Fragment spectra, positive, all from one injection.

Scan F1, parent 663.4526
663.4523 ... 29 <precursor>, 609.3984 ... 5, 608.3944 ... 24, 607.3896 ... 60 <C38H56O4P+>, 553.3366 ... 6, 552.3325 ... 39, 551.3279 ... 92 <C34H48O4P+>, 497.2701 ... 9, 496.2683 ... 42, 495.2653 ... 100 <C30H40O4P+>, 440.2085 ... 11, 439.2039 ... 28 <C26H32O4P+>, 383.1395 ... 10 <C22H24O4P+>, 311.2966 ... 12
-> Level 2: Tris(2,4-di-tert-butylphenyl)phosphate | C42H63O4P | [M+H]+ | CC(C)(C)c1ccc(OP(=O)(Oc2ccc(C(C)(C)C)cc2C(C)(C)C)Oc2ccc(C(C)(C)C)cc2C(C)(C)C)c(C(C)(C)C)c1 Stereochemistry is not determined. Compound class: Organic acids and derivatives / Organic phosphoric acids and derivatives. RT = 706 s

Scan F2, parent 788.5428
605.5451 ... 6 <C39H73O4+>, 604.5381 ... 16, 603.5367 ... 40 <C39H71O4+>, 350.2654 ... 2, 265.2497 ... 2, 185.0777 ... 6, 184.0730 ... 100, 125.0015 ... 2
-> phosphatidylserine; PS 36:2; C42H78NO10P; [M+H]+. Only the total of carbons and double bonds is known. RT = 528 s

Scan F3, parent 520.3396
520.3420 ... 16 <precursor>, 502.3347 ... 4, 337.2753 ... 6, 258.1122 ... 6 <C15H16NO3+>, 185.0762 ... 4, 184.0727 ... 100 <C5H15NO4P+>, 125.0018 ... 4, 104.1059 ... 15 <C5H14NO+>
-> Level 3: LPC 18:2 | C26H50NO7P | [M+H]+. RT = 409 s

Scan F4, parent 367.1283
307.0926 ... 2, 189.0745 ... 2, 188.0708 ... 20 <C11H10NO2+>, 164.0414 ... 9, 163.0387 ... 100 <C9H7O3+ caffeoyl acylium>, 159.0910 ... 4 <C10H11N2+ tryptophan immonium>, 146.0598 ... 5 <C9H8NO+>, 145.0276 ... 18 <C9H5O2+>, 135.0433 ... 19 <C8H7O2+>, 117.0331 ... 5 <C8H5O+>
-> [M+H]+, C20H18N2O5, C(Cc1c[nH]c2ccccc12)(NC(=O)C=Cc1ccc(O)c(O)c1)C(=O)O, N-Caffeoyltryptophan [level 2]. Class: Carboxylic acids and derivatives. RT = 268 s

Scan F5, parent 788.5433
605.5393 ... 8, 604.5378 ... 20 <C35H75NO4P+>, 603.5338 ... 41 <C39H71O4+>, 352.2808 ... 2, 350.2744 ... 3, 341.3026 ... 2, 339.2910 ... 2, 185.0759 ... 9, 184.0726 ... 100
-> PS 36:2, C42H78NO10P, [M+H]+; phosphatidylserine by its class-specific fragments. Sum composition; the individual chains are not resolved. RT = 533 s

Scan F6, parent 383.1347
366.1442 ... 5, 320.0926 ... 4, 246.1136 ... 4, 191.0627 ... 5, 184.0717 ... 4, 177.0543 ... 12 <C10H9O3+>, 176.0691 ... 5, 164.0413 ... 16, 163.0385 ... 100 <C9H7O3+>, 146.0305 ... 8, 145.0288 ... 15 <C9H5O2+>, 136.0487 ... 4, 135.0439 ... 12 <C8H7O2+>, 117.0329 ... 9 <C8H5O+>
-> C18H23O9+; most likely C18H22O9 as [M+H]+. No structure assigned. RT = 214 s.
Possible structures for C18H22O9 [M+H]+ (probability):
0.44 Ethyl chlorogenate, CCOC(=O)C1(O)CC(O)C(O)C(OC(=O)C=Cc2ccc(O)c(O)c2)C1
0.06 Ethyl 4-O-caffeoylquinate, CCOC(=O)C1(O)CC(O)C(OC(=O)C=Cc2ccc(O)c(O)c2)C(O)C1
0.03 COC(=O)C1(O)CC(O)C(OC(=O)C=Cc2ccc(O)c(OC)c2)C(O)C1
0.47 something else

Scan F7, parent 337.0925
181.0484 ... 3, 164.0416 ... 9, 163.0384 ... 100 <C9H7O3+>, 145.0275 ... 11 <C9H5O2+>, 135.0443 ... 14 <C8H7O2+>, 117.0343 ... 5
-> C16H17O8+; most likely C16H16O8 as [M+H]+. No structure assigned. Likely class: Cinnamic acids and derivatives. RT = 199 s.
Possible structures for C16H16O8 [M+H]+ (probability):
0.14 Dactylifric acid, O=C(C=Cc1ccc(O)c(O)c1)OC1C=C(C(=O)O)CC(O)C1O
0.09 3-Caffeoylquinic acid lactone, O=C(C=Cc1ccc(O)c(O)c1)OC1CC2(O)CC(OC2=O)C1O
0.07 4-o-caffeoylshikimic acid, O=C(C=Cc1ccc(O)c(O)c1)OC1C(O)C=C(C(=O)O)CC1O
0.05 O=C(C=Cc1ccc(O)c(O)c1)OC12CC(O)C(O)C(C1)OC2=O
0.65 something else

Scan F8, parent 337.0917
337.0933 ... 3 <precursor>, 204.1012 ... 3, 164.0414 ... 10, 163.0384 ... 100 <C9H7O3+>, 145.0280 ... 14 <C9H5O2+>, 135.0431 ... 16 <C8H7O2+>, 117.0331 ... 4 <C8H5O+>, 111.0438 ... 2
-> C16H17O8+; most likely C16H16O8 as [M+H]+. No structure assigned. Likely class: Cinnamic acids and derivatives. RT = 202 s.
Possible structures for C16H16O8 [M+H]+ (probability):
0.14 Dactylifric acid, O=C(C=Cc1ccc(O)c(O)c1)OC1C=C(C(=O)O)CC(O)C1O
0.09 3-Caffeoylquinic acid lactone, O=C(C=Cc1ccc(O)c(O)c1)OC1CC2(O)CC(OC2=O)C1O
0.07 4-o-caffeoylshikimic acid, O=C(C=Cc1ccc(O)c(O)c1)OC1C(O)C=C(C(=O)O)CC1O
0.05 O=C(C=Cc1ccc(O)c(O)c1)OC12CC(O)C(O)C(C1)OC2=O
0.65 something else

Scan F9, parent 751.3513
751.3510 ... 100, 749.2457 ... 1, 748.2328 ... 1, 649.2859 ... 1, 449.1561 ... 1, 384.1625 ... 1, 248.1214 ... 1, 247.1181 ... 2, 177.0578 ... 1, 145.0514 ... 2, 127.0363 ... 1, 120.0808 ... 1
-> Unknown. RT = 276 s

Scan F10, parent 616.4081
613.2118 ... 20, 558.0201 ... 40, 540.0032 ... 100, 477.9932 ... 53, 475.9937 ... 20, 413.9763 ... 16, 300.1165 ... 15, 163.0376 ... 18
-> Unknown. RT = 290 s

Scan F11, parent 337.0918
164.0418 ... 9, 163.0386 ... 100 <C9H7O3+>, 145.0280 ... 15 <C9H5O2+>, 135.0438 ... 18 <C8H7O2+>, 117.0338 ... 4 <C8H5O+>
-> C16H17O8+; most likely C16H16O8 as [M+H]+. No structure assigned. Likely class: Cinnamic acids and derivatives. RT = 197 s.
Possible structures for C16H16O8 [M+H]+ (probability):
0.14 Dactylifric acid, O=C(C=Cc1ccc(O)c(O)c1)OC1C=C(C(=O)O)CC(O)C1O
0.09 3-Caffeoylquinic acid lactone, O=C(C=Cc1ccc(O)c(O)c1)OC1CC2(O)CC(OC2=O)C1O
0.07 4-o-caffeoylshikimic acid, O=C(C=Cc1ccc(O)c(O)c1)OC1C(O)C=C(C(=O)O)CC1O
0.05 O=C(C=Cc1ccc(O)c(O)c1)OC12CC(O)C(O)C(C1)OC2=O
0.65 something else

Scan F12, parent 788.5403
605.5430 ... 7, 604.5368 ... 48, 603.5349 ... 90 <C39H71O4+>, 601.5167 ... 6 <C39H69O4+>, 351.2695 ... 5 <C25H35O+>, 350.2712 ... 5, 265.2505 ... 7 <C18H33O+>, 263.2375 ... 6 <C18H31O+>, 185.0758 ... 8, 184.0731 ... 100, 86.0977 ... 4
-> [M+H]+ of PS 36:2, C42H78NO10P (rule-based lipid annotation). RT = 502 s

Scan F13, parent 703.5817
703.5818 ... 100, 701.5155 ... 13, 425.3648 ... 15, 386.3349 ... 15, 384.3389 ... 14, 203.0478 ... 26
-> No annotation. RT = 665 s

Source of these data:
Source given for the study: food fermentation metagenome
MS platform: maXis
Preparation in this study: Standard ethanol extraction; C18 reversed-phase UHPLC; Bruker maXis Impact QTOF, positive mode data-dependent MS/MS.
This injection: extract: ethanol; method: C18 UHPLC, positive mode, maXis Impact; beverage type: coffee; material: Iced Coffee; Club Med; regular
Title: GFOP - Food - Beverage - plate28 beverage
